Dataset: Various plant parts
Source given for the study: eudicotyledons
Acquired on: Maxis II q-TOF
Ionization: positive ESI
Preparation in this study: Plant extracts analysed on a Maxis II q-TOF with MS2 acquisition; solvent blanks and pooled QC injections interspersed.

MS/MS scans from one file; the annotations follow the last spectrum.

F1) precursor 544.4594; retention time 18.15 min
- 85.1003 | 1.1
- 95.0851 | 1.3
- 127.1121 | 5.5 = C8H15O+
- 155.1432 | 10.9 = C10H19O+
- 355.2845 | 100.0 = C21H39O4+
- 356.2879 | 15.3
- 383.3155 | 43.9 = C23H43O4+
- 384.3201 | 7.4
- 544.4550 | 4.7 = precursor
F2) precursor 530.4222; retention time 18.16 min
- 95.0858 | 6.0 = C7H11+
- 97.1008 | 3.5
- 109.1005 | 7.0 = C8H13+
- 122.0452 | 20.0
- 137.1312 | 5.7
- 163.1454 | 4.7
- 177.1636 | 22.2 = C13H21+
- 179.1779 | 4.6
- 191.1794 | 17.9
- 203.1804 | 12.8
- 205.1935 | 18.0
- 206.1994 | 3.3
- 217.1944 | 3.7
- 219.2094 | 8.3 = C16H27+
- 231.2072 | 14.1
- 245.2266 | 6.8 = C18H29+
- 257.2178 | 3.4
- 259.2402 | 10.6
- 409.3831 | 100.0 = C30H49+
- 410.3864 | 21.9
- 411.3904 | 4.9
- 495.4488 | 4.3
F3) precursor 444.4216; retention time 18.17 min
- 95.0856 | 7.6 = C7H11+
- 109.1010 | 13.0 = C8H13+
- 123.1170 | 5.0
- 137.1329 | 3.8
- 149.1328 | 9.1
- 163.1483 | 9.6
- 177.1633 | 6.0 = C13H21+
- 191.1790 | 16.9
- 203.1791 | 3.8
- 205.1951 | 29.4 = C15H25+
- 209.1905 | 4.8 = C14H25O+
- 217.1942 | 5.7 = C16H25+
- 219.2110 | 22.4 = C16H27+
- 231.2124 | 4.0
- 233.2250 | 4.7 = C17H29+
- 331.2981 | 6.3 = C23H39O+
- 409.3813 | 33.5 = C30H49+ (loss of H2O + NH3)
- 410.3868 | 8.3
- 426.3847 | 4.5
- 427.3932 | 100.0 = C30H51O+ (loss of NH3)
- 428.3965 | 23.2
- 444.4179 | 4.6 = precursor
F4) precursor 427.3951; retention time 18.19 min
- 95.0850 | 31.1 = C7H11+
- 109.1008 | 34.2 = C8H13+
- 121.1006 | 8.6
- 123.1162 | 16.8
- 135.1164 | 18.3
- 137.1320 | 12.3 = C10H17+
- 149.1311 | 29.7
- 163.1470 | 25.9
- 177.1646 | 12.9 = C13H21+
- 189.1621 | 8.3
- 191.1787 | 41.3
- 203.1783 | 14.0
- 205.1946 | 76.3 = C15H25+
- 206.1979 | 11.6
- 217.1938 | 12.0 = C16H25+
- 219.2103 | 47.1 = C16H27+
- 221.1896 | 8.6 = C15H25O+
- 231.2079 | 8.7
- 331.2994 | 15.3 = C23H39O+ (loss of C7H12)
- 409.3823 | 40.8 = C30H49+ (loss of H2O)
- 410.3890 | 11.5 = C30H50+•
- 427.3933 | 100.0 = precursor
F5) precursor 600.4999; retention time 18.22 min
- 95.0849 | 13.9 = C7H11+
- 109.1016 | 23.3 = C8H13+
- 121.1018 | 9.7
- 123.1173 | 10.0
- 137.1317 | 10.6 = C10H17+
- 141.0911 | 19.5 = C8H13O2+
- 149.1329 | 14.1
- 163.1473 | 15.7
- 175.0967 | 10.7 = C8H15O4+
- 189.1646 | 12.1
- 191.1795 | 18.8
- 203.1812 | 26.1
- 205.1940 | 35.0 = C15H25+
- 219.2110 | 24.9 = C16H27+
- 245.2235 | 9.7
- 247.2404 | 17.1
- 257.2274 | 10.2 = C19H29+
- 259.2397 | 10.1
- 261.2564 | 10.4 = C19H33+
- 409.3828 | 100.0 = C30H49+
- 410.3848 | 28.8
- 583.4711 | 25.5 = C38H63O4+ (loss of NH3)
F6) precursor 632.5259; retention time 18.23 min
- 81.0705 | 4.7 = C6H9+
- 95.0862 | 8.5 = C7H11+
- 107.0858 | 5.3 = C8H11+
- 109.1014 | 6.4 = C8H13+
- 123.1177 | 5.3
- 135.1174 | 5.9
- 147.1167 | 4.6 = C11H15+
- 149.1326 | 5.0
- 163.1470 | 4.7
- 243.2103 | 4.7 = C18H27+
- 261.2213 | 22.5 = C18H29O+
- 263.2379 | 5.6 = C18H31O+
- 335.2574 | 100.0 = C21H35O3+
- 336.2602 | 13.4
- 337.2729 | 99.1 = C21H37O3+
- 338.2762 | 11.3
- 396.3696 | 8.1
- 412.3652 | 4.6
- 597.4865 | 22.5 = C39H65O4+ (loss of H2O + NH3)
- 598.4882 | 5.4
- 615.4982 | 22.6 = C39H67O5+ (loss of NH3)
- 616.5052 | 4.5
F7) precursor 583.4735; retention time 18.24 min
- 95.0849 | 16.7 = C7H11+
- 109.1009 | 33.5 = C8H13+
- 123.1209 | 13.2
- 135.1181 | 11.9
- 137.1312 | 11.7
- 149.1330 | 22.2
- 161.1309 | 9.7
- 163.1485 | 25.2
- 175.0936 | 9.9
- 177.1637 | 27.6 = C13H21+
- 189.1651 | 12.2
- 191.1800 | 39.9
- 203.1788 | 39.1
- 205.1951 | 32.3 = C15H25+
- 217.1973 | 10.6
- 219.2070 | 20.6
- 245.2324 | 17.2
- 247.2417 | 27.0 = C18H31+
- 259.2447 | 13.8
- 409.3814 | 100.0 = C30H49+
- 410.3796 | 21.3
- 583.4716 | 33.8 = precursor
F8) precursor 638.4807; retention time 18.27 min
- 109.1005 | 10.2 = C8H13+
- 121.1007 | 6.1
- 123.1170 | 5.8
- 163.0764 | 10.4
- 181.0852 | 45.0 = C10H13O3+
- 189.1645 | 5.7
- 191.1787 | 10.1
- 201.1644 | 6.6 = C15H21+
- 203.1799 | 12.4
- 205.1934 | 7.3
- 217.1947 | 6.4 = C16H25+
- 229.1950 | 16.8 = C17H25+
- 255.2119 | 6.8 = C19H27+
- 299.2721 | 5.8 = C22H35+
- 325.2880 | 40.1 = C24H37+
- 326.2932 | 6.5
- 407.3662 | 88.1 = C30H47+
- 408.3684 | 13.2
- 409.3809 | 5.4 = C30H49+
- 423.3623 | 6.9 = C30H47O+
- 441.3735 | 100.0 = C30H49O2+
- 442.3767 | 16.9
F9) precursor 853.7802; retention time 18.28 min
- 95.0866 | 3.4
- 109.1013 | 4.0 = C8H13+
- 123.1162 | 2.2
- 149.1317 | 2.1
- 163.1479 | 4.5
- 177.1636 | 3.6
- 191.1790 | 10.1
- 203.1779 | 3.1
- 205.1953 | 13.2 = C15H25+
- 209.1910 | 3.8
- 217.1951 | 3.9
- 219.2106 | 14.8 = C16H27+
- 221.1904 | 2.5
- 233.2256 | 4.3 = C17H29+
- 235.2034 | 2.1
- 409.3826 | 11.2 = C30H49+
- 410.3875 | 2.0
- 425.3776 | 3.3
- 426.3793 | 4.1
- 427.3934 | 100.0 = C30H51O+
- 428.3965 | 19.1
- 429.3926 | 2.1
F10) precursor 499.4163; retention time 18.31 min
- 95.0873 | 14.0
- 109.1016 | 18.0 = C8H13+
- 121.0992 | 16.6
- 135.1170 | 11.6
- 147.1173 | 15.7 = C11H15+
- 161.1329 | 16.5
- 175.1480 | 15.2
- 177.1637 | 21.3 = C13H21+
- 189.1642 | 29.1
- 191.1786 | 99.9
- 201.1629 | 24.7 = C15H21+
- 203.1804 | 46.5
- 215.1817 | 12.0
- 217.1950 | 100.0 = C16H25+
- 221.1910 | 11.5 = C15H25O+
- 249.2207 | 14.1 = C17H29O+
- 367.3332 | 18.2
- 407.3652 | 33.2 = C30H47+ (loss of C3H8O3)
- 439.3928 | 81.7 = C31H51O+ (loss of C2H4O2)
- 440.3946 | 18.6
- 467.3875 | 27.3 = C32H51O2+ (loss of CH4O)
- 499.4150 | 70.3 = precursor
F11) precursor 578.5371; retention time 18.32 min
- 71.0852 | 23.6 = C5H11+
- 85.1041 | 41.7
- 97.1023 | 10.7
- 99.1182 | 15.8
- 113.1322 | 28.8 = C8H17+
- 117.0917 | 51.4 = C6H13O2+
- 127.1482 | 29.6 = C9H19+
- 141.1642 | 23.4 = C10H21+
- 155.1803 | 30.9 = C11H23+
- 169.1948 | 29.0 = C12H25+
- 175.1347 | 18.4 = C12H17N+•
- 197.2336 | 21.1
- 233.1685 | 12.5
- 251.1826 | 13.2
- 253.2869 | 54.5
- 254.2936 | 8.2
- 311.3302 | 76.0 = C21H43O+
- 312.3253 | 12.9 = C20H42NO+
- 369.3746 | 80.0
- 561.5112 | 100.0 = C33H69O6+ (loss of NH3)
- 562.5174 | 28.9
- 578.5392 | 9.1 = precursor
F12) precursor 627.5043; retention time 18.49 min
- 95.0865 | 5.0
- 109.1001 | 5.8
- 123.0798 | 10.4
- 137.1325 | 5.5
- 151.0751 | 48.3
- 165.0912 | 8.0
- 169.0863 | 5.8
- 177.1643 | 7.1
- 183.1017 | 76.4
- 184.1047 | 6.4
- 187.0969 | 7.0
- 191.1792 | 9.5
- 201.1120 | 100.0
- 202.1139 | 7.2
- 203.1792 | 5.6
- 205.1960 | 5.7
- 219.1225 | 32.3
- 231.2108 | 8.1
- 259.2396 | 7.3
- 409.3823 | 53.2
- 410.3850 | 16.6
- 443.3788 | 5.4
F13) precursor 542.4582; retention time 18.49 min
- 95.0842 | 7.7
- 99.0448 | 19.4 = C5H7O2+
- 109.1024 | 7.8
- 117.0565 | 7.5
- 123.1165 | 6.9
- 125.0922 | 7.8
- 133.1029 | 5.8
- 177.1674 | 9.3
- 191.1791 | 10.5
- 205.1955 | 15.2 = C15H25+
- 223.2067 | 17.5 = C15H27O+
- 241.2163 | 52.9 = C15H29O2+
- 267.2102 | 21.6 = C20H27+
- 285.2208 | 100.0 = C20H29O+
- 286.2268 | 6.9
- 303.2311 | 53.6 = C20H31O2+
- 304.2319 | 12.2
- 409.3840 | 89.9 = C30H49+
- 410.3889 | 12.7
- 423.3598 | 10.3 = C30H47O+
- 525.4307 | 48.8 = C35H57O3+ (loss of NH3)
- 526.4346 | 7.9
F14) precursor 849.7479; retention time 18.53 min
- 95.0860 | 1.4
- 109.1029 | 1.9
- 133.1018 | 1.6
- 135.1160 | 1.5
- 137.1315 | 2.6
- 191.1770 | 3.1
- 203.1793 | 2.5
- 205.1946 | 7.2 = C15H25+
- 219.1741 | 1.6
- 219.2107 | 1.5
- 221.1897 | 1.7
- 233.1936 | 1.9
- 245.1895 | 4.2 = C17H25O+
- 247.2037 | 2.5
- 273.2222 | 1.9
- 275.2391 | 2.1
- 313.2875 | 9.1 = C23H37+
- 367.3398 | 1.7
- 407.3653 | 18.8 = C30H47+
- 408.3700 | 4.2
- 425.3780 | 100.0 = C30H49O+
- 426.3803 | 20.2
F15) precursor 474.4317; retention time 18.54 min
- 95.0858 | 16.9 = C7H11+
- 109.1007 | 24.9 = C8H13+
- 123.1164 | 15.3
- 137.1312 | 9.3
- 149.1312 | 8.0
- 163.1480 | 11.8
- 177.1633 | 8.4 = C13H21+
- 183.1409 | 8.2
- 191.1797 | 21.9
- 195.1395 | 9.9
- 205.1945 | 56.5 = C15H25+
- 219.2099 | 40.3 = C16H27+
- 231.2056 | 7.0
- 233.2242 | 9.2
- 237.1837 | 6.4 = C15H25O2+
- 239.2011 | 15.2 = C15H27O2+
- 251.2003 | 10.5 = C16H27O2+
- 265.2148 | 10.4 = C17H29O2+
- 279.2298 | 6.1
- 301.2897 | 6.3 = C22H37+
- 457.4030 | 100.0 = C31H53O2+ (loss of NH3)
- 458.4072 | 16.4
F16) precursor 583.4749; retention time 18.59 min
- 95.0852 | 5.5 = C7H11+
- 99.0446 | 8.5 = C5H7O2+
- 109.1010 | 10.3 = C8H13+
- 123.1171 | 9.9
- 125.0981 | 5.5
- 135.1183 | 6.2
- 137.1323 | 11.1 = C10H17+
- 149.1323 | 13.6
- 157.0844 | 40.7
- 175.0968 | 40.6 = C8H15O4+
- 176.0959 | 5.3
- 177.1618 | 19.2
- 187.1321 | 9.4 = C10H19O3+
- 203.1803 | 11.5
- 205.1934 | 18.8
- 231.2091 | 26.9
- 245.2310 | 8.0
- 259.2379 | 9.2
- 269.2225 | 6.2
- 409.3819 | 100.0 = C30H49+
- 410.3834 | 16.8
- 423.3567 | 7.4
F17) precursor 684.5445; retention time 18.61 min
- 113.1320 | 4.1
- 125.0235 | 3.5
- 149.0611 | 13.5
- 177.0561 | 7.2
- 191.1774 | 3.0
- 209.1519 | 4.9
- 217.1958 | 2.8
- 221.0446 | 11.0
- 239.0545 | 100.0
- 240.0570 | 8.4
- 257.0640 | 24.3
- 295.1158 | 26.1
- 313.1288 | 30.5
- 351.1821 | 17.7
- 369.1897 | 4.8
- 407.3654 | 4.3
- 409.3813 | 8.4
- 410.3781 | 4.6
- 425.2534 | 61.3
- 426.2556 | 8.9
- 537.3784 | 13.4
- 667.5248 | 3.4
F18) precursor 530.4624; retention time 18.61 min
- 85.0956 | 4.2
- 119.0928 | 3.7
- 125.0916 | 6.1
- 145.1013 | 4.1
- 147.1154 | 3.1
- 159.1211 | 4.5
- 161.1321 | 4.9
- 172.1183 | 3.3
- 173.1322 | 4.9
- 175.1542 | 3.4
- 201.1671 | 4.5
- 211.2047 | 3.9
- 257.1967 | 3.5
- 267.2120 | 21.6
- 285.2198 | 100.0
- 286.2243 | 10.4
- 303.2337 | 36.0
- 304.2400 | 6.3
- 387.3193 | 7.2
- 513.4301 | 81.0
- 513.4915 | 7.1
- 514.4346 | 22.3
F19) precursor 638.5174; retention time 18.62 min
- 95.0841 | 6.0
- 121.1012 | 2.0
- 123.1191 | 3.8
- 137.1326 | 5.1 = C10H17+
- 149.0981 | 4.6
- 149.1315 | 2.6
- 151.1496 | 2.4
- 163.1503 | 2.1
- 191.1786 | 2.2
- 195.1009 | 25.6 = C11H15O3+
- 203.1771 | 4.0
- 205.1952 | 2.5
- 213.1115 | 100.0 = C11H17O4+
- 214.1142 | 4.5
- 219.2096 | 2.1
- 257.2244 | 1.8
- 259.2442 | 4.3
- 271.2387 | 3.8
- 285.2543 | 2.3
- 409.3830 | 40.8 = C30H49+
- 409.4508 | 2.1
- 410.3869 | 8.8
F20) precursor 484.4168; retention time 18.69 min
- 107.0870 | 1.8
- 109.1021 | 3.4
- 123.1167 | 2.2
- 137.1327 | 2.3
- 177.1616 | 2.2
- 179.1783 | 1.9
- 189.1629 | 3.3
- 191.1781 | 6.9
- 203.1795 | 1.8
- 205.1945 | 4.3 = C15H25+
- 215.1796 | 3.0
- 217.1973 | 5.3
- 229.1936 | 4.4 = C17H25+
- 245.2276 | 1.8
- 249.1881 | 2.6
- 255.2127 | 8.6
- 283.2474 | 2.1
- 407.3674 | 100.0 = C30H47+ (loss of C2H7NO2)
- 408.3694 | 14.0
- 425.3664 | 3.2
- 467.3883 | 14.7 = C32H51O2+ (loss of NH3)
- 467.4397 | 9.1
F21) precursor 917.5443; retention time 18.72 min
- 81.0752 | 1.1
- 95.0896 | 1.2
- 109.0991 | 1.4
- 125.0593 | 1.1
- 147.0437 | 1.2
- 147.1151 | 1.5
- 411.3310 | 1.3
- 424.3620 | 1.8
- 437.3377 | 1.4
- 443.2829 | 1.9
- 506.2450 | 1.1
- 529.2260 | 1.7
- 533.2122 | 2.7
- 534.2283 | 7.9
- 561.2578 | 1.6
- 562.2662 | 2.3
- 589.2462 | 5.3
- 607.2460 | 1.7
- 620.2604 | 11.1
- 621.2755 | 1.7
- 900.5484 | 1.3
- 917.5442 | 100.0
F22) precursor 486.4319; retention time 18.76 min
- 95.0855 | 9.4 = C7H11+
- 109.1004 | 5.8 = C8H13+
- 123.1169 | 6.9
- 137.1322 | 14.9 = C10H17+
- 149.1322 | 6.0
- 151.1472 | 4.2 = C11H19+
- 163.1480 | 4.7
- 179.1780 | 3.3
- 189.1624 | 3.5
- 191.1790 | 21.0
- 192.1799 | 2.9
- 193.1936 | 2.9
- 203.1793 | 5.7
- 205.1949 | 7.8 = C15H25+
- 217.1940 | 3.5
- 219.2103 | 21.1 = C16H27+
- 259.2411 | 9.4 = C19H31+
- 271.2420 | 4.7 = C20H31+
- 409.3827 | 100.0 = C30H49+ (loss of C2H7NO2)
- 410.3861 | 19.9
- 469.4030 | 12.7 = C32H53O2+ (loss of NH3)
- 470.4049 | 2.9
F23) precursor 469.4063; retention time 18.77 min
- 95.0856 | 20.1 = C7H11+
- 109.1016 | 30.5 = C8H13+
- 121.1007 | 3.6
- 123.1165 | 12.2
- 135.1161 | 6.9
- 137.1325 | 4.1 = C10H17+
- 147.1165 | 4.1 = C11H15+
- 149.1326 | 15.1
- 163.1484 | 17.0
- 177.1651 | 3.3
- 189.1633 | 5.9
- 191.1794 | 100.0
- 192.1821 | 12.0
- 203.1794 | 11.1
- 205.1953 | 38.8 = C15H25+
- 206.1973 | 4.4
- 217.1949 | 7.8 = C16H25+
- 219.2108 | 75.0 = C16H27+
- 220.2135 | 8.3
- 409.3827 | 42.8 = C30H49+ (loss of C2H4O2)
- 410.3848 | 7.4
- 469.4042 | 34.0 = precursor
F24) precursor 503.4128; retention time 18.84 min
- 71.0851 | 1.4
- 145.0269 | 7.6
- 177.0539 | 82.2 = C10H9O3+
- 178.0600 | 6.7
- 195.0656 | 100.0 = C10H11O4+
- 196.0658 | 8.9
- 229.1418 | 2.3
- 467.3699 | 1.5
- 468.3773 | 1.4
- 503.4086 | 26.4 = precursor
F25) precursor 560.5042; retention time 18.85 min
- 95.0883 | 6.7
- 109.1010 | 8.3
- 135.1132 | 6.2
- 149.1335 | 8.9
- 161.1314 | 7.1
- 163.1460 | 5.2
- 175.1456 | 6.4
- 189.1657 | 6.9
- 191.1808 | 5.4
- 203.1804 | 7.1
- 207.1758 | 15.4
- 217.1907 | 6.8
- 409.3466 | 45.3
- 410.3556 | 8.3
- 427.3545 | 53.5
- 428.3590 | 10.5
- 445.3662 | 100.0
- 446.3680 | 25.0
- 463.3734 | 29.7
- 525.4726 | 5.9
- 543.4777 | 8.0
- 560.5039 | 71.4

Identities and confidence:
F1 (544.4594): Ion C31H62NO6+, likely [M+NH4]+ of C31H58O6; structure open. Class: Glycerolipids. Confidence 0.98.
F2 (530.4222): Ion C33H56NO4+, likely [M+NH4]+ of C33H52O4; structure open. Confidence 0.92.
F3 (444.4216): Ion formula C30H54NO+; adduct and structure open.
F4 (427.3951): Ion formula C30H51O+; adduct and structure open.
F5 (600.4999): Ion C38H66NO4+, likely [M+NH4]+ of C38H62O4; structure open.
F6 (632.5259): Fragments are those of a diacylglycerol. Mass fits DG 18:2_18:3, C39H66O5, as [M+NH4]+.
F7 (583.4735): Ion formula C38H63O4+; adduct and structure open. Class: Prenol lipids.
F8 (638.4807): Ion C40H64NO5+, likely [M+NH4]+ of C40H60O5; structure open. Confidence 0.94.
F9 (853.7802): Ion formula C60H101O2+; adduct and structure open. Confidence 0.93.
F10 (499.4163): Ion C33H55O3+, likely [M+H]+ of C33H54O3; structure open. Confidence 0.91.
Possible structures for C33H54O3 [M+H]+ (probability): COC1C=C(C)C(C)C2C3CCC4C5(C)CCC(OC(C)=O)C(C)(C)C5CCC4(C)C3(C)CCC12C: 7%; COCC12CCC(C(C)C)=C1C1CCC3C4(C)CCC(OC(C)=O)C(C)(C)C4CCC3(C)C1(C)CC2: 5%; none of these: 88%
F11 (578.5371): Ion C33H72NO6+, likely [M+NH4]+ of C33H68O6; structure open. Class: Organooxygen compounds.
Possible structures for C33H68O6 [M+NH4]+ (probability): CCCCCCCCCCCCCCCCCCOCC(C)OCC(C)OCC(C)OCC(C)OCC(C)O: 10%; none of these: 90%
F12 (627.5043): Not annotated.
F13 (542.4582): Best ion formula, uncertain: C35H60NO3+.
F14 (849.7479): Ion formula C60H97O2+; adduct and structure open.
F15 (474.4317): Ion formula C31H56NO2+; adduct and structure open.
F16 (583.4749): Ion formula C38H63O4+; adduct and structure open. Class: Prenol lipids.
F17 (684.5445): No annotation.
F18 (530.4624): No confident match or formula.
F19 (638.5174): Ion C41H68NO4+, likely [M+NH4]+ of C41H64O4; structure open. Class: Prenol lipids. Confidence 0.94.
F20 (484.4168): Ion formula C32H54NO2+; adduct and structure open. Confidence 0.94.
F21 (917.5443): No annotation.
F22 (486.4319): Ion formula C32H56NO2+; adduct and structure open. Confidence 0.99.
F23 (469.4063): Ion formula C32H53O2+; adduct and structure open.
F24 (503.4128): Ion formula C32H55O4+; adduct and structure open. Class: Cinnamic acids and derivatives. Confidence 0.96.
F25 (560.5042): Unassigned.
